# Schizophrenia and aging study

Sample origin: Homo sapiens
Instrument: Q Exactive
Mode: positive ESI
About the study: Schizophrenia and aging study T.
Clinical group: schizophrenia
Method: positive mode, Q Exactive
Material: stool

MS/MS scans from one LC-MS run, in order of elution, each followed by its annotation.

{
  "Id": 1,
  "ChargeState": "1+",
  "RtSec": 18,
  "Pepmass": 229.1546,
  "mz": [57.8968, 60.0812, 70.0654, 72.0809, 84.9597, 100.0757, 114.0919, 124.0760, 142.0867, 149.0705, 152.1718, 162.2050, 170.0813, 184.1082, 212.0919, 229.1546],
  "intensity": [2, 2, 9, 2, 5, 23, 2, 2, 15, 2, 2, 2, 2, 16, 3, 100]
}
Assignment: Ion formula C11H21N2O3+; adduct and structure open. Confidence 0.97.
Possible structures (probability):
Tmap, CC(C(=O)N1CCCC1C(=O)[O-])[N+](C)(C)C as [M]+: 23%
C[N+](C)(C)CCC(=O)N1CCCC1C(=O)O as [M]+ (in silico): 3%
none of these: 74%
Peaks:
60.0812: C3H10N+ (C8H11NO3 lost)
70.0654: C4H8N+ (C7H13NO3 lost)
72.0809: C4H10N+ (C7H11NO3 lost)
100.0757: C5H10NO+ (C6H11NO2 lost)
114.0919: C6H12NO+ (C5H9NO2 lost)
124.0760: C7H10NO+ (C4H11NO2 lost)
142.0867: C7H12NO2+ (C4H9NO lost)
149.0705: C8H9N2O+ (C3H12O2 lost)
170.0813: C8H12NO3+ (C3H9N lost)
229.1546: C11H21N2O3+ (precursor)

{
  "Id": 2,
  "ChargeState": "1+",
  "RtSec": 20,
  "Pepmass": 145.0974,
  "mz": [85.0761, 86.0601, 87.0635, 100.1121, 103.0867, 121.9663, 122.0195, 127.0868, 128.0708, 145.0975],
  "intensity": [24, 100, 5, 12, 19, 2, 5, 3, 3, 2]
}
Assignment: Ion formula C6H13N2O2+; adduct and structure open. Class: Carboxylic acids and derivatives. Confidence 1.00.
Peaks:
85.0761: C4H9N2+ (C2H4O2 lost)
86.0601: C4H8NO+ (C2H5NO lost)
103.0867: C4H11N2O+ (C2H2O lost)
145.0975: C6H13N2O2+ (precursor)

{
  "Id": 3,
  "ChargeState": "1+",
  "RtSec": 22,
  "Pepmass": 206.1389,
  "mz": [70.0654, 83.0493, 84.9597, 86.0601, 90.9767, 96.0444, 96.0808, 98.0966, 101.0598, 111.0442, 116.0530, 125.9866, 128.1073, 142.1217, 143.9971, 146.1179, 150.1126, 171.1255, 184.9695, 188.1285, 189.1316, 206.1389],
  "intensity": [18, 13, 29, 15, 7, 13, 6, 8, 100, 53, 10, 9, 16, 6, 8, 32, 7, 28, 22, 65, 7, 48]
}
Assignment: Ion formula C9H20NO4+; adduct and structure open. Confidence 0.96.
Peaks:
70.0654: C4H8N+ (C5H12O4 lost)
83.0493: C5H7O+ (C4H13NO3 lost)
86.0601: C4H8NO+ (C5H12O3 lost)
96.0444: C5H6NO+ (C4H14O3 lost)
96.0808: C6H10N+ (C3H10O4 lost)
98.0966: C6H12N+ (C3H8O4 lost)
101.0598: C5H9O2+ (C4H11NO2 lost)
111.0442: C6H7O2+ (C3H13NO2 lost)
128.1073: C7H14NO+ (C2H6O3 lost)
146.1179: C7H16NO2+ (C2H4O2 lost)
150.1126: C6H16NO3+ (C3H4O lost)
188.1285: C9H18NO3+ (H2O lost)
206.1389: C9H20NO4+ (precursor)

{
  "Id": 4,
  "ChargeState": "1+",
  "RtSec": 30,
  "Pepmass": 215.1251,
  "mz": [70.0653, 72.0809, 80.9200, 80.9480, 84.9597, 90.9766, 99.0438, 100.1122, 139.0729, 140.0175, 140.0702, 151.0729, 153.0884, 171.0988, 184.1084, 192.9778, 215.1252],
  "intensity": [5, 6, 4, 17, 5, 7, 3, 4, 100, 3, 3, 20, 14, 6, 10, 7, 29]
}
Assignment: C7H15N6O2+; most likely C7H14N6O2 as [M+H]+. No structure assigned. Confidence 0.95.
Possible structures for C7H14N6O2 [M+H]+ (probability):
2-N,2-N-bis(methoxymethyl)-1,3,5-triazine-2,4,6-triamine, COCN(COC)c1nc(N)nc(N)n1: 30%
2-N,4-N-bis(methoxymethyl)-1,3,5-triazine-2,4,6-triamine, COCNc1nc(N)nc(NCOC)n1: 30%
none of these: 40%
Peaks:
70.0653: C4H8N+ (C3H7N5O2 lost)
72.0809: C4H10N+ (C3H5N5O2 lost)
215.1252: C7H15N6O2+ (precursor)

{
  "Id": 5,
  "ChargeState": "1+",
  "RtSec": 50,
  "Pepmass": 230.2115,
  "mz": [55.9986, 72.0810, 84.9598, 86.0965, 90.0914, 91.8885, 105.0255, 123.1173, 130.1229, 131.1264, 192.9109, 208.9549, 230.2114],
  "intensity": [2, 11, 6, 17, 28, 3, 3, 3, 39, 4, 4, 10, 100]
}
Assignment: C13H28NO2+; most likely C13H27NO2 as [M+H]+. No structure assigned. Confidence 0.92.
Possible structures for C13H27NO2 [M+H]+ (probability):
1-(2-hydroxybutyl)-2,2,6,6-tetramethylpiperidin-4-ol, CCC(O)CN1C(C)(C)CC(O)CC1(C)C: 6%
CC(C)(O)CN1C(C)(C)CC(O)CC1(C)C: 4%
none of these: 90%
Peaks:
72.0810: C4H10N+ (C9H18O2 lost)
86.0965: C5H12N+ (C8H16O2 lost)
90.0914: C4H12NO+ (C9H16O lost)
123.1173: C9H15+ (C4H13NO2 lost)
130.1229: C7H16NO+ (C6H12O lost)
230.2114: C13H28NO2+ (precursor)

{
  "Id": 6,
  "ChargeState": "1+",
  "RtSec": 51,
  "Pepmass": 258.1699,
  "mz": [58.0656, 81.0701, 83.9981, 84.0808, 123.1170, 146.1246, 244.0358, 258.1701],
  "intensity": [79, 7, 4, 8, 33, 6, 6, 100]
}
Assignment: C13H24NO4+; most likely C13H23NO4 as [M+H]+. No structure assigned. Confidence 0.99.
Possible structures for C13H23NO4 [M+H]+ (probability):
4-oxo-4-(2,2,6,6-tetramethylpiperidin-4-yl)oxybutanoic acid, CC1(C)CC(OC(=O)CCC(=O)O)CC(C)(C)N1: 39%
COC(=O)CC(=O)OC1CC(C)(C)NC(C)(C)C1: 7%
none of these: 54%
Peaks:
58.0656: C3H8N+
81.0701: C6H9+ (C7H15NO4 lost)
84.0808: C5H10N+ (C8H14O4 lost)
123.1170: C9H15+ (C4H9NO4 lost)
258.1701: C13H24NO4+ (precursor)

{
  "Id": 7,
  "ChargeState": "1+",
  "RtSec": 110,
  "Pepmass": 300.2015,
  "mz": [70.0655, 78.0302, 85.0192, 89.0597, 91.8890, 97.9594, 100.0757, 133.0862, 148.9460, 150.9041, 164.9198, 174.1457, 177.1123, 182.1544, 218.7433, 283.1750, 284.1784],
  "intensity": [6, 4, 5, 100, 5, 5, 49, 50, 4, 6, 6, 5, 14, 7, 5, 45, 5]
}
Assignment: Ion formula C12H30NO7+; adduct and structure open. Class: Organooxygen compounds. Confidence 1.00.
Peaks:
89.0597: C4H9O2+
133.0862: C6H13O3+ (C6H17NO4 lost)
182.1544: C11H20NO+ (CH10O6 lost)
283.1750: C12H27O7+ (NH3 lost)

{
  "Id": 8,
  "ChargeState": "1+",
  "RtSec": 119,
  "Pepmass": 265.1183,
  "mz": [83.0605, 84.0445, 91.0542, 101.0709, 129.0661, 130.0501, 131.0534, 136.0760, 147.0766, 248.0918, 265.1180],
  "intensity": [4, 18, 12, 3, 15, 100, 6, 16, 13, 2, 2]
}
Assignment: Phenylacetylglutamine, C13H16N2O4, [M+H]+, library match (level 2). SMILES N=C(O)CCC(N=C(O)Cc1ccccc1)C(=O)O. Compound class: Organic acids and derivatives / Carboxylic acids and derivatives.
Peaks:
83.0605: C4H7N2+ (C9H10O4 lost)
84.0445: C4H6NO+ (C9H11NO3 lost)
91.0542: C7H7+ benzyl/tropylium
101.0709: C4H9N2O+ (C9H8O3 lost)
129.0661: C5H9N2O2+ (C8H8O2 lost)
130.0501: C5H8NO3+ from *C(CCC(=N)O)C(=O)O
136.0760: C8H10NO+ from *N=C(O)Cc1ccccc1
147.0766: C5H11N2O3+ (C8H6O lost)
248.0918: C13H14NO4+ (NH3 lost)
265.1180: C13H17N2O4+ (precursor)

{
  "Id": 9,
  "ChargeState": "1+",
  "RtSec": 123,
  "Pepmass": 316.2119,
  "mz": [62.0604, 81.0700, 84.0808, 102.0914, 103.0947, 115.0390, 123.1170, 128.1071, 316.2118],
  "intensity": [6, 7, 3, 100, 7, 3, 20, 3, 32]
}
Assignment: C16H30NO5+; most likely C16H29NO5 as [M+H]+. No structure assigned. Class: Fatty Acyls. Confidence 0.92.
Possible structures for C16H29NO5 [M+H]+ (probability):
COC(=O)CCC(=O)OCCN1C(C)(C)CC(O)CC1(C)C: 11%
CC1(C)CC(OC(=O)CCCC(=O)O)CC(C)(C)N1CCO (in silico): 3%
COC(=O)CCC(=O)OC1CC(C)(C)N(CCO)C(C)(C)C1 (in silico): 3%
none of these: 83%
Peaks:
62.0604: C2H8NO+
81.0700: C6H9+
102.0914: C5H12NO+
123.1170: C9H15+ (C7H15NO5 lost)
316.2118: C16H30NO5+ (precursor)

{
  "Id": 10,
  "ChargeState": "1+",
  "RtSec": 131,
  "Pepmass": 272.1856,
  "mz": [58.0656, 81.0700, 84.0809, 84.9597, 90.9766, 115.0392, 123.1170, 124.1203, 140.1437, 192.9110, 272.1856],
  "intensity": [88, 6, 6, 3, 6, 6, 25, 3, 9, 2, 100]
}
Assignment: C14H26NO4+; most likely C14H25NO4 as [M+H]+. No structure assigned. Class: Fatty Acyls. Confidence 0.97.
Possible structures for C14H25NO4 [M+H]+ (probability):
COC(=O)CCC(=O)OC1CC(C)(C)NC(C)(C)C1: 25%
CC1(C)CC(OC(=O)CCCC(=O)O)CC(C)(C)N1: 23%
CC(CC(=O)OC1CC(C)(C)NC(C)(C)C1)C(=O)O: 4%
none of these: 48%
Peaks:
58.0656: C3H8N+
81.0700: C6H9+ (C8H17NO4 lost)
84.0809: C5H10N+ (C9H16O4 lost)
115.0392: C5H7O3+ (C9H19NO lost)
123.1170: C9H15+ (C5H11NO4 lost)
140.1437: C9H18N+ (C5H8O4 lost)
272.1856: C14H26NO4+ (precursor)

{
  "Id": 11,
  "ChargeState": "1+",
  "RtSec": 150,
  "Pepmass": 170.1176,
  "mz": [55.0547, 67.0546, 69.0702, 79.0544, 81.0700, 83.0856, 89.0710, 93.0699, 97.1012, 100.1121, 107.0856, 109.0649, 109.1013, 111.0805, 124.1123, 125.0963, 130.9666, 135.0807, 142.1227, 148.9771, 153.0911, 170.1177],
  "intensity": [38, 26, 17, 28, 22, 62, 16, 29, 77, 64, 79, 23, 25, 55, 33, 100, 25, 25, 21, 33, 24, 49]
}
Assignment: Ion formula C9H16NO2+; adduct and structure open. Confidence 1.00.
Peaks:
55.0547: C4H7+ (C5H9NO2 lost)
67.0546: C5H7+ (C4H9NO2 lost)
69.0702: C5H9+ (C4H7NO2 lost)
79.0544: C6H7+ (C3H9NO2 lost)
81.0700: C6H9+ (C3H7NO2 lost)
83.0856: C6H11+ (C3H5NO2 lost)
93.0699: C7H9+ (C2H7NO2 lost)
97.1012: C7H13+ (C2H3NO2 lost)
100.1121: C6H14N+ (C3H2O2 lost)
107.0856: C8H11+ (CH5NO2 lost)
109.0649: C7H9O+ (C2H7NO lost)
109.1013: C8H13+ (CH3NO2 lost)
111.0805: C7H11O+ (C2H5NO lost)
124.1123: C8H14N+ (CH2O2 lost)
125.0963: C8H13O+ (CH3NO lost)
135.0807: C9H11O+ (H2O + NH3 lost)
142.1227: C8H16NO+ (CO lost)
153.0911: C9H13O2+ (NH3 lost)
170.1177: C9H16NO2+ (precursor)

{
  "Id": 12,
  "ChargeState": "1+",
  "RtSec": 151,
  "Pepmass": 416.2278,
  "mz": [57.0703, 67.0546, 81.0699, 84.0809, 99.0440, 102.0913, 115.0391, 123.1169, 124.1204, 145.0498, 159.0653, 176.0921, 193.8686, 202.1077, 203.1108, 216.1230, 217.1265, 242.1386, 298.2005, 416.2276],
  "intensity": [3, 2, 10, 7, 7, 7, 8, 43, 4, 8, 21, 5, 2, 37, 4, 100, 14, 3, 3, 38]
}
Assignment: C20H34NO8+; most likely C20H33NO8 as [M+H]+. No structure assigned. Confidence 0.97.
Possible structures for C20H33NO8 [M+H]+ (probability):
COC(=O)CCC(=O)OCCN1C(C)(C)CC(OC(=O)CCC(=O)O)CC1(C)C (in silico): 17%
none of these: 83%
Peaks:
81.0699: C6H9+
84.0809: C5H10N+
99.0440: C5H7O2+
102.0913: C5H12NO+
115.0391: C5H7O3+
123.1169: C9H15+
145.0498: C6H9O4+
159.0653: C7H11O4+
176.0921: C7H14NO4+
202.1077: C9H16NO4+
216.1230: C10H18NO4+
416.2276: C20H34NO8+ (precursor)
